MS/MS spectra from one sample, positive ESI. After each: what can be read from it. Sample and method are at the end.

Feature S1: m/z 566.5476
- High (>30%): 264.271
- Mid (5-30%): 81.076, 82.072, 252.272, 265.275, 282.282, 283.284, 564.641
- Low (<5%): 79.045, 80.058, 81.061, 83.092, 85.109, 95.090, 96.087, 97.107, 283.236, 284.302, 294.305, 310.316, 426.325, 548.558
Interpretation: Cer 18:1;O2/18:0, C36H71NO3, [M+H]+; ceramide by its class-specific fragments. Double-bond positions are not determined. It comes off at 378 s.
Annotated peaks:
252.272: C17H34N+
264.271: C18H34N+
282.282: C18H36NO+

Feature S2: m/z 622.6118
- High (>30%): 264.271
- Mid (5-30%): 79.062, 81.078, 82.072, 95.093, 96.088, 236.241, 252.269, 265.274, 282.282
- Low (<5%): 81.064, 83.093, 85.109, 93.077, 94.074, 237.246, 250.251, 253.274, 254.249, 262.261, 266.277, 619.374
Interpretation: Cer 18:1;O2/22:0, C40H79NO3, [M+H]+; ceramide by its class-specific fragments. It comes off at 427 s.
Annotated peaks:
252.269: C17H34N+
264.271: C18H34N+
282.282: C18H36NO+

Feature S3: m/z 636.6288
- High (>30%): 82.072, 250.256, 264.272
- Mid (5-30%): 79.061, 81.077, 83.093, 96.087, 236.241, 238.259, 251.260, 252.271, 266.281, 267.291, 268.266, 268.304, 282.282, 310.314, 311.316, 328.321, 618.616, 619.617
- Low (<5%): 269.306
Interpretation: ceramide; Cer 41:1;O2; C41H81NO3; [M+H]+. Sum composition; the individual chains are not resolved. It comes off at 445 s.
Annotated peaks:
250.256: C17H32N+
252.271: C17H34N+
264.272: C18H34N+
268.266: C17H34NO+
282.282: C18H36NO+
310.314: C20H40NO+
328.321: C20H42NO2+

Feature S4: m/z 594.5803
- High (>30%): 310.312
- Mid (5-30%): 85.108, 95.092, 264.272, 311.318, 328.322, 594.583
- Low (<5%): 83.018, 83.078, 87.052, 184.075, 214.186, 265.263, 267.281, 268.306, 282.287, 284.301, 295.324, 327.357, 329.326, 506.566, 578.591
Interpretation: Ion C38H76NO3+, likely [M+H]+ of C38H75NO3; structure open. Class: Fatty Acyls. It comes off at 448 s.
Structure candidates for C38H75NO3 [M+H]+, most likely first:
2-(octadecanoylamino)ethyl octadecanoate, CCCCCCCCCCCCCCCCCC(=O)NCCOC(=O)CCCCCCCCCCCCCCCCC, p=0.16
CCCCCCCCCCCCCCCCCC(=O)NCCCCCCCCCCCCCCCCCCCC(=O)O (in silico), p=0.05
N-(2-hydroxyethyl)-N-octadecanoyloctadecanamide, CCCCCCCCCCCCCCCCCC(=O)N(CCO)C(=O)CCCCCCCCCCCCCCCCC, p=0.04
other, p=0.75
Annotated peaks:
310.312: C20H40NO+
328.322: C20H42NO2+
594.583: precursor

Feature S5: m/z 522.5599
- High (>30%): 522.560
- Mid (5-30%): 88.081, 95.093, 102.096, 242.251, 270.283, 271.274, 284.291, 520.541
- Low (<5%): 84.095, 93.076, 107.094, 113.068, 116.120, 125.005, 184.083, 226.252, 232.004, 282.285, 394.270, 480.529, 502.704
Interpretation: Not annotated. It comes off at 463 s.

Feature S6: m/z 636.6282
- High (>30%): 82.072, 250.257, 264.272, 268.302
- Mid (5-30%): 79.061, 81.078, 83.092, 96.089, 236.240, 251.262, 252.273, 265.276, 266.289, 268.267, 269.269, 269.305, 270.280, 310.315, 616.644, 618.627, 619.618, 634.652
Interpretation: Level 3: Cer 41:1;O2 | C41H81NO3 | [M+H]+. It comes off at 475 s.
Annotated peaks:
236.240: C16H30N+
264.272: C18H34N+
268.302: C18H38N+
270.280: C17H36NO+
310.315: C20H40NO+
618.627: C41H80NO2+ (loss of H2O)

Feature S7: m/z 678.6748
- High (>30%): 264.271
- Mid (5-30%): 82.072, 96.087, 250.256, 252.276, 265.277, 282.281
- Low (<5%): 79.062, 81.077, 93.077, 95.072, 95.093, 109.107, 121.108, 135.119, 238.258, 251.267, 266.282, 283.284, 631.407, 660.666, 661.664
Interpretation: Level 3: Cer 18:1;O2/26:0 | C44H87NO3 | [M+H]+. Double-bond positions are not determined. It comes off at 501 s.
Annotated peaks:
264.271: C18H34N+
282.281: C18H36NO+

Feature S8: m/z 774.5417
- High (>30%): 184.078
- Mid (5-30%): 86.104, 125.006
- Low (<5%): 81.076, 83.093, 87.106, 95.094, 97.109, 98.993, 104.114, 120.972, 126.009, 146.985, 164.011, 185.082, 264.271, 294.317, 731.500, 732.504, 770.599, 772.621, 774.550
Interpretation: Ion formula C43H78NNaO7P+; adduct and structure open. Another ion of the same compound would help confirm this. It comes off at 512 s.
Annotated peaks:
184.078: C12H10NO+
774.550: precursor

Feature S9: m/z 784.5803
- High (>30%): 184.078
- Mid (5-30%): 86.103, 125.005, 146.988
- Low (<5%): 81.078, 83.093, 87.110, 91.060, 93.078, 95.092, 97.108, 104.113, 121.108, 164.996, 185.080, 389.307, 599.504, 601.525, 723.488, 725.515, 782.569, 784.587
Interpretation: Ion formula C42H84NNaO8P+; adduct and structure open. Another ion of the same compound would help confirm this. It comes off at 514 s.
Annotated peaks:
184.078: C12H10NO+
784.587: precursor

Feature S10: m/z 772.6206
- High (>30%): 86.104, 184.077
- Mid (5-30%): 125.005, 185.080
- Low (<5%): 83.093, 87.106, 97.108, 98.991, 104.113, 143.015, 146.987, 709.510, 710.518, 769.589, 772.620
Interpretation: Ion C44H87NO7P+, likely [M+H]+ of C44H86NO7P; structure open. It comes off at 535 s.
Annotated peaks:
184.077: C12H10NO+
772.620: precursor

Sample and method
Source: Mus musculus
Instrument: impact
Preparation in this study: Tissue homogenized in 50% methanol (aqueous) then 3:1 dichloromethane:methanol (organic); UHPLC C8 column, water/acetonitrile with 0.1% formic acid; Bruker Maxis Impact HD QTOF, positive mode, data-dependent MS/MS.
Extract: organic (dichloromethane:methanol 3:1)
Time: 8 weeks post-infection
Material: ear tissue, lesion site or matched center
Treatment: Leishmania major infection
Title: Leishmania major ear infection Apr 2017
MassIVE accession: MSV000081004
